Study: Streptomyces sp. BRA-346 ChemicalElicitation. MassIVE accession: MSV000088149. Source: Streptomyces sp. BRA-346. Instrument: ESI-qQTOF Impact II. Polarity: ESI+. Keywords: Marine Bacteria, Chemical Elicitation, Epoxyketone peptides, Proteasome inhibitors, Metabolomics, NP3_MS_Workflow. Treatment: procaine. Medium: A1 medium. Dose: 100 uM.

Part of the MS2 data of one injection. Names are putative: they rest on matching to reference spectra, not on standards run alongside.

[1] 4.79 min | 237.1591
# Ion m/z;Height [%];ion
92.049;25;C6H6N+ (C7H15NO2 lost)
100.112;57;C6H14N+ (C7H7NO2 lost)
120.044;100;C7H6NO+ (C6H15NO lost)
121.047;6;
137.070;4;
164.070;33;C9H10NO2+ (C4H11N lost)
203.116;7;
Result: [M+H]+, C13H20N2O2, CCN(CC)CCOC(=O)c1ccc(N)cc1, Procaine [level 2]. Class: Benzene and substituted derivatives.

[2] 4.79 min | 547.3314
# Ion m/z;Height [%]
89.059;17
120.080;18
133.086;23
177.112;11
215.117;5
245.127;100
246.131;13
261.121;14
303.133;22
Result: Unassigned.

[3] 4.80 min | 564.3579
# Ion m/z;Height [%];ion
45.034;7;
87.045;8;C4H7O2+
89.059;100;C4H9O2+
130.064;9;
133.086;55;C6H13O3+
177.111;25;C8H17O4+
221.138;10;C10H21O5+
284.138;17;
547.332;68;C24H51O13+ (NH3 lost)
548.335;18;
549.334;6;
564.358;73;C24H54NO13+ precursor
Result: Level 3: C24H50O13 | [M+NH4]+ | dodecaethylene glycol or isomer | OCCOCCOCCOCCOCCOCCOCCOCCOCCOCCOCCOCCO. Class: Organic oxygen compounds / Organooxygen compounds.

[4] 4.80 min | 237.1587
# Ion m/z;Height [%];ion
92.049;19;C6H6N+ (C7H15NO2 lost)
100.112;66;C6H14N+ (C7H7NO2 lost)
110.060;6;
120.044;100;C7H6NO+ (C6H15NO lost)
121.047;7;
164.070;36;C9H10NO2+ (C4H11N lost)
Result: [M+H]+ of Procaine (C13H20N2O2); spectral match. CCN(CC)CCOC(=O)c1ccc(N)cc1. (Benzenoids > Benzene and substituted derivatives)

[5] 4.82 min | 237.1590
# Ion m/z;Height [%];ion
92.049;13;C6H6N+ (C7H15NO2 lost)
100.111;61;C6H14N+ (C7H7NO2 lost)
110.059;4;
120.044;100;C7H6NO+ (C6H15NO lost)
164.070;29;C9H10NO2+ (C4H11N lost)
Result: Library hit: Procaine; C13H20N2O2; [M+H]+; CCN(CC)CCOC(=O)c1ccc(N)cc1. A positional isomer or stereoisomer could give the same spectrum. Belongs to Benzene and substituted derivatives.

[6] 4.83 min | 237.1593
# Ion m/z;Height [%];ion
92.050;22;C6H6N+ (C7H15NO2 lost)
100.112;60;C6H14N+ (C7H7NO2 lost)
120.044;100;C7H6NO+ (C6H15NO lost)
164.070;40;C9H10NO2+ (C4H11N lost)
Result: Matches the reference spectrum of Procaine. Formula C13H20N2O2, ion [M+H]+, structure C(C)N(CC)CCOC(=O)c1ccc(N)cc1.

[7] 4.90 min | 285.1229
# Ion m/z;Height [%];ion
91.054;4;C7H7+ (C9H10N2O3 lost)
121.065;6;C8H9O+ (C8H8N2O2 lost)
130.065;59;C9H8N+ (C7H9NO3 lost)
131.070;4;
140.048;9;
167.059;25;C11H7N2+ (C5H10O3 lost)
168.067;7;
169.077;6;
185.071;21;C11H9N2O+ (C5H8O2 lost)
193.075;8;C13H9N2+ (C3H8O3 lost)
195.090;8;C13H11N2+ (C3H6O3 lost)
206.083;11;C14H10N2+•
223.087;10;C14H11N2O+ (C2H6O2 lost)
267.112;100;C16H15N2O2+ (H2O lost)
268.115;16;
Result: C16H17N2O3+; most likely C16H16N2O3 as [M+H]+. No structure assigned. Likely class: Harmala alkaloids.
Ranked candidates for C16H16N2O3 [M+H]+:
  Fusarindole D, O=C(CCC(O)CO)c1nccc2c1[nH]c1ccccc12, p=28%
  Fusarindole E, O=C(c1nccc2c1[nH]c1ccccc12)C(O)CCCO, p=6%
  CC(O)C(O)CC(=O)c1nccc2c1[nH]c1ccccc12 (in silico), p=4%
  something else, p=62%

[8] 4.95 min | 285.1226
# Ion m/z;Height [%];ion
122.060;7;C7H8NO+ (C9H9NO2 lost)
130.065;33;C9H8N+ (C7H9NO3 lost)
167.060;25;C11H7N2+ (C5H10O3 lost)
168.066;9;
169.076;6;C11H9N2+ (C5H8O3 lost)
185.069;12;C11H9N2O+ (C5H8O2 lost)
193.073;5;
195.092;6;C13H11N2+ (C3H6O3 lost)
206.084;7;
223.087;6;C14H11N2O+ (C2H6O2 lost)
267.112;100;C16H15N2O2+ (H2O lost)
268.115;10;
285.126;5;
Result: C16H17N2O3+; most likely C16H16N2O3 as [M+H]+. No structure assigned.
Ranked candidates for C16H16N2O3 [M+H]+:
  Fusarindole D, O=C(CCC(O)CO)c1nccc2c1[nH]c1ccccc12, p=28%
  Fusarindole E, O=C(c1nccc2c1[nH]c1ccccc12)C(O)CCCO, p=6%
  CC(O)C(O)CC(=O)c1nccc2c1[nH]c1ccccc12 (in silico), p=4%
  something else, p=62%

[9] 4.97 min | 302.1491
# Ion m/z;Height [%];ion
72.081;8;C4H10N+
82.066;4;C5H8N+
91.056;5;
114.042;11;
120.081;6;C8H10N+ (C8H10N2O3 lost)
128.050;8;C9H6N+ (C7H14N2O3 lost)
130.065;100;C9H8N+ (C7H12N2O3 lost)
131.069;6;
132.045;34;C8H6NO+ (C8H14N2O2 lost)
134.059;12;C8H8NO+ (C8H12N2O2 lost)
141.102;14;C7H13N2O+ (C9H7NO2 lost)
146.060;41;C9H8NO+ (C7H12N2O2 lost)
157.076;28;C10H9N2+ (C6H11NO3 lost)
157.097;35;C7H13N2O2+ (C9H7NO lost)
158.060;28;C10H8NO+ (C6H12N2O2 lost)
169.097;17;C8H13N2O2+ (C8H7NO lost)
175.086;38;C10H11N2O+ (C6H9NO2 lost)
185.071;6;C11H9N2O+ (C5H11NO2 lost)
223.942;9;
229.133;17;C14H17N2O+ (C2H3NO2 lost)
256.145;17;C15H18N3O+ (CH2O2 lost)
274.155;8;C15H20N3O2+ (CO lost)
284.139;93;C16H18N3O2+ (H2O lost)
285.140;9;
302.150;20;C16H20N3O3+ precursor
Result: Ion formula C16H20N3O3+; adduct and structure open.

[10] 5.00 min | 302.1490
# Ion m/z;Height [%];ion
72.081;13;C4H10N+
82.065;10;C5H8N+
120.081;13;C8H10N+ (C8H10N2O3 lost)
121.076;20;C7H9N2+ (C9H11NO3 lost)
126.092;10;C7H12NO+ (C9H8N2O2 lost)
128.050;14;C9H6N+ (C7H14N2O3 lost)
130.065;100;C9H8N+ (C7H12N2O3 lost)
131.069;18;
132.044;66;C8H6NO+ (C8H14N2O2 lost)
134.060;13;C8H8NO+ (C8H12N2O2 lost)
138.079;11;C7H10N2O+•
141.104;13;
144.103;15;
146.059;54;C9H8NO+ (C7H12N2O2 lost)
157.076;32;C10H9N2+ (C6H11NO3 lost)
157.097;41;C7H13N2O2+ (C9H7NO lost)
158.059;29;C10H8NO+ (C6H12N2O2 lost)
168.086;10;
169.096;20;C8H13N2O2+ (C8H7NO lost)
175.086;52;C10H11N2O+ (C6H9NO2 lost)
223.144;79;
224.147;14;
229.134;32;C14H17N2O+ (C2H3NO2 lost)
256.144;20;C15H18N3O+ (CH2O2 lost)
258.126;15;
284.139;89;C16H18N3O2+ (H2O lost)
285.144;18;
302.150;33;C16H20N3O3+ precursor
Result: Ion formula C16H20N3O3+; adduct and structure open.

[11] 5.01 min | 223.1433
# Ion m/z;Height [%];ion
83.060;8;C4H7N2+ (C8H12O2 lost)
94.066;13;C6H8N+ (C6H11NO2 lost)
107.061;14;C6H7N2+ (C6H12O2 lost)
108.069;21;
109.075;24;C6H9N2+ (C6H10O2 lost)
121.076;98;C7H9N2+ (C5H10O2 lost)
122.083;9;
132.068;9;
133.075;30;C8H9N2+ (C4H10O2 lost)
137.071;81;C7H9N2O+ (C5H10O lost)
138.078;52;C7H10N2O+•
145.076;20;C9H9N2+ (C3H10O2 lost)
146.097;10;
147.091;14;C9H11N2+ (C3H8O2 lost)
149.070;10;C8H9N2O+ (C4H10O lost)
150.078;12;C8H10N2O+•
159.091;40;C10H11N2+ (C2H8O2 lost)
160.097;9;
161.107;9;C10H13N2+ (C2H6O2 lost)
163.123;19;C10H15N2+ (C2H4O2 lost)
168.088;82;C8H12N2O2+•
174.114;8;
175.122;87;C11H15N2+ (CH4O2 lost)
176.128;13;
177.137;13;
192.126;17;C11H16N2O+•
207.149;10;
223.144;100;C12H19N2O2+ precursor
Result: Ion formula C12H19N2O2+; adduct and structure open.

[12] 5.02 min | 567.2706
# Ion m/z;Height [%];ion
130.065;75;C9H8N+
131.068;8;
132.080;4;C9H10N+
170.060;7;C11H8NO+
284.139;100;C16H18N3O2+
285.142;23;
Result: Ion formula C32H35N6O4+; adduct and structure open.
